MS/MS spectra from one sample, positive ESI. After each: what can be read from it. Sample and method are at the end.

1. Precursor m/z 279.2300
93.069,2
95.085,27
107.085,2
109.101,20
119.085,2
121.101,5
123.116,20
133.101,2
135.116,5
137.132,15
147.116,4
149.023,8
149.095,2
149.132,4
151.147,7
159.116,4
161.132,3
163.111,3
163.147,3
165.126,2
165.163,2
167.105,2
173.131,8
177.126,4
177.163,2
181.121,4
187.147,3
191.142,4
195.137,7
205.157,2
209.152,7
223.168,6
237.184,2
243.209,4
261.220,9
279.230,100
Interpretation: The ion is C18H31O2+. Observed at 9.1 min.
Fragment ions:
  93.069 C7H9+
  95.085 C7H11+
  107.085 C8H11+
  109.101 C8H13+
  119.085 C9H11+
  121.101 C9H13+
  123.116 C9H15+
  133.101 C10H13+
  135.116 C10H15+
  137.132 C10H17+
  147.116 C11H15+
  149.095 C10H13O+
  149.132 C11H17+
  151.147 C11H19+
  161.132 C12H17+
  163.111 C11H15O+
  163.147 C12H19+
  165.126 C11H17O+
  165.163 C12H21+
  167.105 C10H15O2+
  177.126 C12H17O+
  177.163 C13H21+
  181.121 C11H17O2+ (loss of C7H14)
  191.142 C13H19O+ (loss of C5H12O)
  195.137 C12H19O2+ (loss of C6H12)
  205.157 C14H21O+ (loss of C4H10O)
  209.152 C13H21O2+ (loss of C5H10)
  223.168 C14H23O2+ (loss of C4H8)
  237.184 C15H25O2+ (loss of C3H6)
  243.209 C18H27+ (loss of 2 H2O)
  261.220 C18H29O+ (loss of H2O)
  279.230 C18H31O2+ precursor

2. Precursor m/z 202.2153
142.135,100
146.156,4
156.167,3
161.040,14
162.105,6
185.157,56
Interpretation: The ion is C12H28NO+. Observed at 6.8 min.

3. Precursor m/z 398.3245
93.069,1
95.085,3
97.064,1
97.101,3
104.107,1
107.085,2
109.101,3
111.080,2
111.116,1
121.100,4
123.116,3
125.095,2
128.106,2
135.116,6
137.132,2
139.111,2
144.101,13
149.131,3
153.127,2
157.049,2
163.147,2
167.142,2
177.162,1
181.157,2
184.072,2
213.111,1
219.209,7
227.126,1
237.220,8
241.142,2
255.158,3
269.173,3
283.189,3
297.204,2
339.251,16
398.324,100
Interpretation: The ion is C23H44NO4+. Class: Fatty Acyls. Observed at 12.7 min.
Fragment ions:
  93.069 C7H9+
  95.085 C7H11+
  97.064 C6H9O+
  97.101 C7H13+
  104.107 C5H14NO+
  107.085 C8H11+
  109.101 C8H13+
  111.080 C7H11O+
  111.116 C8H15+
  121.100 C9H13+
  123.116 C9H15+
  125.095 C8H13O+
  128.106 C7H14NO+
  135.116 C10H15+
  137.132 C10H17+
  139.111 C9H15O+
  144.101 C7H14NO2+
  149.131 C11H17+
  153.127 C10H17O+
  157.049 C7H9O4+
  163.147 C12H19+
  167.142 C11H19O+
  177.162 C13H21+
  181.157 C12H21O+
  184.072 C9H12O4+•
  213.111 C11H17O4+
  219.209 C16H27+
  227.126 C12H19O4+
  237.220 C16H29O+
  241.142 C13H21O4+
  255.158 C14H23O4+
  269.173 C15H25O4+
  283.189 C16H27O4+
  297.204 C17H29O4+
  339.251 C20H35O4+ (loss of C3H9N)
  398.324 C23H44NO4+ precursor

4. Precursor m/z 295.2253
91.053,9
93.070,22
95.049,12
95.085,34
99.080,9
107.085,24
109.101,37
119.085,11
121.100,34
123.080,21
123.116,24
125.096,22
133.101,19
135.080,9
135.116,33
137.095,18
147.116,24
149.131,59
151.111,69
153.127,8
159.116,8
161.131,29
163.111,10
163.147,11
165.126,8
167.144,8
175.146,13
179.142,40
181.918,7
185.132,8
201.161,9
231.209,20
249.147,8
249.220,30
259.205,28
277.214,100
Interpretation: Likely formula C18H30O3 ([M+H]+, ion C18H31O3+). Observed at 7.9 min.
Fragment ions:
  91.053 C7H7+
  93.070 C7H9+
  95.049 C6H7O+
  95.085 C7H11+
  99.080 C6H11O+
  107.085 C8H11+
  109.101 C8H13+
  119.085 C9H11+
  121.100 C9H13+
  123.080 C8H11O+
  123.116 C9H15+
  125.096 C8H13O+
  133.101 C10H13+
  135.080 C9H11O+
  135.116 C10H15+
  137.095 C9H13O+
  147.116 C11H15+
  149.131 C11H17+
  151.111 C10H15O+
  153.127 C10H17O+
  159.116 C12H15+
  161.131 C12H17+
  163.111 C11H15O+
  163.147 C12H19+
  165.126 C11H17O+
  175.146 C13H19+
  179.142 C12H19O+
  231.209 C17H27+ (loss of CH2O2 + H2O)
  249.220 C17H29O+ (loss of CH2O2)
  259.205 C18H27O+ (loss of 2 H2O)
  277.214 C18H29O2+ (loss of H2O)

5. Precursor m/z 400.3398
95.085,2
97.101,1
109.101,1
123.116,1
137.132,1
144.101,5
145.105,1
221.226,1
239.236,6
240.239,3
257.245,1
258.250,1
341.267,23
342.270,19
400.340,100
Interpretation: The ion is C23H46NO4+. Class: Fatty Acyls. Observed at 16.4 min.
Fragment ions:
  95.085 C7H11+
  109.101 C8H13+
  123.116 C9H15+
  137.132 C10H17+
  144.101 C7H14NO2+
  239.236 C16H31O+
  341.267 C20H37O4+ (loss of C3H9N)
  400.340 C23H46NO4+ precursor

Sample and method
Sample origin: Mus musculus
Mass spectrometer: LTQ Orbitrap Velos
Study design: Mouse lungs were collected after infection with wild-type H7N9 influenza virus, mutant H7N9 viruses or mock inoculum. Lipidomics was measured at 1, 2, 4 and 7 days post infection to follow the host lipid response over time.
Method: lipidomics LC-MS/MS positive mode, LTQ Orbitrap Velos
Time: 1 days
Material: lung
Data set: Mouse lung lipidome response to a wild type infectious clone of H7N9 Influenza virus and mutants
Tags: omics, lipidomics, H7N9
